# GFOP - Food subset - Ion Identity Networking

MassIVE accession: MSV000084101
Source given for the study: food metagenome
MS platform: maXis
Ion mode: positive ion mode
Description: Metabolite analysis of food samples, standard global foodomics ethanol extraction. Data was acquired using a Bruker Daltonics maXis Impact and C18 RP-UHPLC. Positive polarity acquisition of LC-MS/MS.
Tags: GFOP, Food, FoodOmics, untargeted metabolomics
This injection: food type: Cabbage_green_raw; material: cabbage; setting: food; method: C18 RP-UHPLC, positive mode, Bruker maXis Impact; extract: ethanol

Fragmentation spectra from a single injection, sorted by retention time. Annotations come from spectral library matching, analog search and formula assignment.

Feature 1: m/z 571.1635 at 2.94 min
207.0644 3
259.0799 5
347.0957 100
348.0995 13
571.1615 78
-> C23H32NaO15+; most likely C23H32O15 as [M+Na]+. No structure assigned.
Structure candidates for C23H32O15 [M+Na]+, most likely first: COc1cc(C=CC(=O)OC2OC(COC3OC(CO)C(O)C(O)C3O)C(O)C(O)C2O)cc(OC)c1O (in silico) 13%; COc1cc(OC2OC(COC3OC(CO)C(O)C(O)C3O)C(O)C(O)C2O)c2c(c1C)OC(OC)C2=O 6%; COc1cc(C=CC(=O)O)cc(OC)c1OC1OC(COC2OC(CO)C(O)C(O)C2O)C(O)C(O)C1O (in silico) 4%; none of these 77%
Assigned peaks: 571.1615 = C23H32NaO15+ (precursor); 347.0957 = C12H20NaO10+; 259.0799 = C9H16NaO7+

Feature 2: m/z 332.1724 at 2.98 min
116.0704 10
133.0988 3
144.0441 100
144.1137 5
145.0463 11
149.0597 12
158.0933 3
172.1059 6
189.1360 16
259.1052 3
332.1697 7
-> C16H22N5O3+; most likely C16H21N5O3 as [M+H]+. No structure assigned.
Structure candidates for C16H21N5O3 [M+H]+, most likely first: CN(CCCC(NC(=O)c1c[nH]c2ccccc12)C(=O)O)C(=N)N (in silico) 7%; CN=C(N)NCCCC(NC(=O)c1c[nH]c2ccccc12)C(=O)O (in silico) 3%; none of these 90%
Assigned peaks: 332.1697 = C16H22N5O3+ (precursor); 149.0597 = C9H9O2+; 144.1137 = C6H14N3O+; 144.0441 = C9H6NO+; 116.0704 = C5H10NO2+

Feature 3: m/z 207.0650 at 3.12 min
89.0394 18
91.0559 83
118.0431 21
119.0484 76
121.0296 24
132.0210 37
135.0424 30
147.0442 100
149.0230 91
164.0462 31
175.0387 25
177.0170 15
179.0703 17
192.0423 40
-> Ion formula C11H11O4+; adduct and structure open. Likely class: Cinnamic acids and derivatives.
Assigned peaks: 192.0423 = C10H8O4+•; 179.0703 = C10H11O3+; 175.0387 = C10H7O3+; 164.0462 = C9H8O3+•; 149.0230 = C8H5O3+; 147.0442 = C9H7O2+; 119.0484 = C8H7O+; 89.0394 = C7H5+

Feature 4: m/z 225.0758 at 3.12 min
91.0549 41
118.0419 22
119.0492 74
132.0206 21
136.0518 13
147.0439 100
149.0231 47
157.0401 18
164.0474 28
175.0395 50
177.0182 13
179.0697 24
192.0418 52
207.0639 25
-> Sinapic acid, C11H12O5, [M+H]+, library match (level 2). SMILES OC(=O)C=Cc1cc(OC)c(O)c(OC)c1. (Phenylpropanoids and polyketides > Cinnamic acids and derivatives).
Assigned peaks: 192.0418 = C10H8O4+•; 179.0697 = C10H11O3+; 177.0182 = C9H5O4+; 175.0395 = C10H7O3+; 164.0474 = C9H8O3+•; 149.0231 = C8H5O3+; 147.0439 = C9H7O2+ coumaroyl acylium; 119.0492 = C8H7O+; 118.0419 = C8H6O+•; 91.0549 = C7H7+ benzyl/tropylium

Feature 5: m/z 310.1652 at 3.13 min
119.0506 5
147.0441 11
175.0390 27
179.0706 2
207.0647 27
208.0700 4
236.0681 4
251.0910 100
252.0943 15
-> Level 2: Sinapine | C16H24NO5 | [M]+ | COc1cc(C=CC(=O)OCC[N+](C)(C)C)cc(OC)c1O. Compound class: Phenylpropanoids and polyketides > Cinnamic acids and derivatives.
Assigned peaks: 251.0910 = C13H15O5+; 207.0647 = C11H11O4+; 179.0706 = C10H11O3+; 147.0441 = C9H7O2+ coumaroyl acylium

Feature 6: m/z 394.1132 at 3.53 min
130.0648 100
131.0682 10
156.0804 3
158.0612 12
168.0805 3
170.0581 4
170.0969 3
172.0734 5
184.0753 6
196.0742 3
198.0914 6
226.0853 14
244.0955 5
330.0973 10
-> C18H20NO9+; most likely C18H19NO9 as [M+H]+. No structure assigned.
Assigned peaks: 330.0973 = C17H16NO6+; 198.0914 = C13H12NO+; 184.0753 = C12H10NO+; 130.0648 = C9H8N+

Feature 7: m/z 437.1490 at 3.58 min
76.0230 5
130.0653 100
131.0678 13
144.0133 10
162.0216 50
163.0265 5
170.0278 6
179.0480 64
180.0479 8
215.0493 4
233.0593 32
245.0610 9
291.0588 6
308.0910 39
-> C19H24N4O6S, [M+H]+: O=C(O)CNC(=O)C(CS)NC(=O)CCC(NCc1c[nH]c2ccccc12)C(=O)O or an isomer (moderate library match).
Assigned peaks: 291.0588 = C17H11N2OS+; 179.0480 = C5H11N2O3S+; 170.0278 = C7H8NO2S+; 162.0216 = C5H8NO3S+; 130.0653 = C9H8N+

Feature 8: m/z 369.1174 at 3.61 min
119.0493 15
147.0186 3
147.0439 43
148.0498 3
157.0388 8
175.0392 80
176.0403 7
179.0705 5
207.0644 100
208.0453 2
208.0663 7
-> Ion formula C17H21O9+; adduct and structure open. Likely class: Cinnamic acids and derivatives.
Assigned peaks: 207.0644 = C11H11O4+; 179.0705 = C10H11O3+; 175.0392 = C10H7O3+; 147.0439 = C9H7O2+; 119.0493 = C8H7O+

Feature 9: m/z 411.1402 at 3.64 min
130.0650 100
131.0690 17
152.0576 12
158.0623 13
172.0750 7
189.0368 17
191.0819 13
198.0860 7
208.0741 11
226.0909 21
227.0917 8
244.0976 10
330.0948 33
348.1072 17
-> C18H23N2O9+; most likely C18H19NO9 as [M+NH4]+. No structure assigned.
Assigned peaks: 348.1072 = C17H18NO7+; 330.0948 = C14H18O9+•; 244.0976 = C14H14NO3+; 208.0741 = C11H12O4+•; 191.0819 = C10H11N2O2+; 172.0750 = C11H10NO+; 152.0576 = C7H8N2O2+•; 130.0650 = C9H8N+

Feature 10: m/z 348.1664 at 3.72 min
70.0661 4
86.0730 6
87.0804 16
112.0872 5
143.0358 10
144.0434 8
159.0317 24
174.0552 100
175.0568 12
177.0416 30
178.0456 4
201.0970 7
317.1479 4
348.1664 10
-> C16H22N5O4+; most likely C16H21N5O4 as [M+H]+. No structure assigned. Likely class: Carboxylic acids and derivatives.
Assigned peaks: 348.1664 = C16H22N5O4+ (precursor); 177.0416 = C7H5N4O2+; 174.0552 = C10H8NO2+; 159.0317 = C9H5NO2+•; 112.0872 = C5H10N3+; 87.0804 = C5H11O+

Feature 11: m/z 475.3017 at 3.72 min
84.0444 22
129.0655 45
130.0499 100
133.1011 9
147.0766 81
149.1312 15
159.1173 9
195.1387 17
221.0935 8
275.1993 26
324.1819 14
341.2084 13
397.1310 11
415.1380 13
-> Ion formula C23H43N2O8+; adduct and structure open. Likely class: Carboxylic acids and derivatives.
Assigned peaks: 341.2084 = C17H29N2O5+; 195.1387 = C12H19O2+; 159.1173 = C12H15+; 147.0766 = C5H11N2O3+; 133.1011 = C10H13+; 130.0499 = C5H8NO3+; 129.0655 = C5H9N2O2+; 84.0444 = C4H6NO+

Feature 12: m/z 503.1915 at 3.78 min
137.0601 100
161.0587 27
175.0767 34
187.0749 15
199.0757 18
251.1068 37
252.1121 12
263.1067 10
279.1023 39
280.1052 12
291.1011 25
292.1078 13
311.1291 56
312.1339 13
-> Ion formula C26H31O10+; adduct and structure open.
Assigned peaks: 311.1291 = C19H19O4+; 291.1011 = C19H15O3+; 279.1023 = C18H15O3+; 263.1067 = C18H15O2+; 251.1068 = C17H15O2+; 199.0757 = C13H11O2+; 187.0749 = C12H11O2+; 137.0601 = C8H9O2+

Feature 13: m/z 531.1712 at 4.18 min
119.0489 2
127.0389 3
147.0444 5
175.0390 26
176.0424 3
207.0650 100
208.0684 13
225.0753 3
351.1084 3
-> Ion formula C23H31O14+; adduct and structure open. Likely class: Cinnamic acids and derivatives.
Assigned peaks: 207.0650 = C11H11O4+; 175.0390 = C10H7O3+; 147.0444 = C9H7O2+

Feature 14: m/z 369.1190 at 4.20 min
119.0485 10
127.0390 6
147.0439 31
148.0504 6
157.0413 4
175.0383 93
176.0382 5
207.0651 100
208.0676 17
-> Ion formula C17H21O9+; adduct and structure open. Likely class: Cinnamic acids and derivatives.
Assigned peaks: 207.0651 = C11H11O4+; 175.0383 = C10H7O3+; 147.0439 = C9H7O2+; 127.0390 = C6H7O3+; 119.0485 = C8H7O+

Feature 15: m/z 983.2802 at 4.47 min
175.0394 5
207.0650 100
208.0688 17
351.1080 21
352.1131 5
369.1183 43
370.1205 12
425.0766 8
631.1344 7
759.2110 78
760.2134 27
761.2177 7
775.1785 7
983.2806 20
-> C45H52NaO23+; most likely C45H52O23 as [M+Na]+. No structure assigned. Likely class: Cinnamic acids and derivatives.
Structure candidates for C45H52O23 [M+Na]+, most likely first: COc1cc(C=CC(=O)OC2OC(COC3OC(CO)C(O)C(O)C3OC(=O)C=Cc3cc(OC)c(O)c(OC)c3)C(O)C(O)C2OC(=O)C=Cc2cc(OC)c(O)c(OC)c2)cc(OC)c1O 45%; none of these 55%
Assigned peaks: 983.2806 = C45H52NaO23+ (precursor); 425.0766 = C11H21O17+; 369.1183 = C17H21O9+; 351.1080 = C17H19O8+; 207.0650 = C11H11O4+; 175.0394 = C10H7O3+

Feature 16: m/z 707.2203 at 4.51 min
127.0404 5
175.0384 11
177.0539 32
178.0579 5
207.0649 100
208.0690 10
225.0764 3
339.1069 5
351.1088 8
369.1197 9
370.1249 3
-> Ion formula C33H39O17+; adduct and structure open. Likely class: Cinnamic acids and derivatives.
Structure candidates for C33H40O18 [M+H-H2O]+, most likely first: 2-Feruloyl-1-sinapoylgentiobiose, COc1cc(C=CC(=O)OC2C(OC(=O)C=Cc3cc(OC)c(O)c(OC)c3)OC(COC3OC(CO)C(O)C(O)C3O)C(O)C2O)ccc1O 6%; Arillanin A, COc1cc(C=CC(=O)OC2C(O)C(CO)OC2(CO)OC2OC(COC(=O)C=Cc3cc(OC)c(O)c(OC)c3)C(O)C(O)C2O)ccc1O 4%; COc1cc(C=CC(=O)OC2C(O)C(CO)OC(OC3(CO)OC(COC(=O)C=Cc4cc(OC)c(O)c(OC)c4)C(O)C3O)C2O)ccc1O 3%; none of these 87%
Assigned peaks: 369.1197 = C17H21O9+; 351.1088 = C17H19O8+; 339.1069 = C16H19O8+; 207.0649 = C11H11O4+; 177.0539 = C10H9O3+; 175.0384 = C10H7O3+

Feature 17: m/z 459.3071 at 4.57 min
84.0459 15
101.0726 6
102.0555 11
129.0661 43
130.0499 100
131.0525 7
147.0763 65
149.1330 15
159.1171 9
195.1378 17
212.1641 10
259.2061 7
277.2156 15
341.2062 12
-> C23H43N2O7+; most likely C23H42N2O7 as [M+H]+. No structure assigned. Likely class: Carboxylic acids and derivatives.
Assigned peaks: 341.2062 = C17H29N2O5+; 277.2156 = C18H29O2+; 212.1641 = C12H22NO2+; 195.1378 = C12H19O2+; 159.1171 = C12H15+; 149.1330 = C11H17+; 147.0763 = C5H11N2O3+; 130.0499 = C5H8NO3+; 129.0661 = C5H9N2O2+; 102.0555 = C4H8NO2+

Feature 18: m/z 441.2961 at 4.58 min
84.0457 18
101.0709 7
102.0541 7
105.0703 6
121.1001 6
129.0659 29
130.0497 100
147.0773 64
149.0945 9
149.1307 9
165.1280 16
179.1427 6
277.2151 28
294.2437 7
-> C23H41N2O6+; most likely C23H40N2O6 as [M+H]+. No structure assigned. Likely class: Carboxylic acids and derivatives.
Assigned peaks: 294.2437 = C18H32NO2+; 179.1427 = C12H19O+; 165.1280 = C11H17O+; 147.0773 = C5H11N2O3+; 130.0497 = C5H8NO3+; 129.0659 = C5H9N2O2+; 105.0703 = C8H9+; 102.0541 = C4H8NO2+; 101.0709 = C4H9N2O+

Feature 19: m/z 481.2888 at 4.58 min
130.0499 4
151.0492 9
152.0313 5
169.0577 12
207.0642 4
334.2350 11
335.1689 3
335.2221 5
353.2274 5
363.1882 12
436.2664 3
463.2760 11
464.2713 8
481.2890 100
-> C23H42N2NaO7+; most likely C23H42N2O7 as [M+Na]+. No structure assigned. Likely class: Carboxylic acids and derivatives.
Assigned peaks: 436.2664 = C22H39NNaO6+; 363.1882 = C17H28N2NaO5+; 353.2274 = C15H33N2O7+; 335.2221 = C20H31O4+; 334.2350 = C18H33NNaO3+; 169.0577 = C5H10N2NaO3+; 152.0313 = C5H7NNaO3+; 130.0499 = C5H8NO3+

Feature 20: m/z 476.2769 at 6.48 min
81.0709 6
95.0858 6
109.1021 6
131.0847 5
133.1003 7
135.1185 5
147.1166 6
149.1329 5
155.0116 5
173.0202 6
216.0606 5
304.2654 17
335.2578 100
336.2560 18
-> Fragments are those of a lysophosphatidylethanolamine. Mass fits LPE 18:3, C23H42NO7P, as [M+H]+.
Assigned peaks: 335.2578 = C21H35O3+; 173.0202 = C3H10O6P+; 149.1329 = C11H17+; 147.1166 = C11H15+; 133.1003 = C10H13+; 131.0847 = C10H11+; 109.1021 = C8H13+; 95.0858 = C7H11+
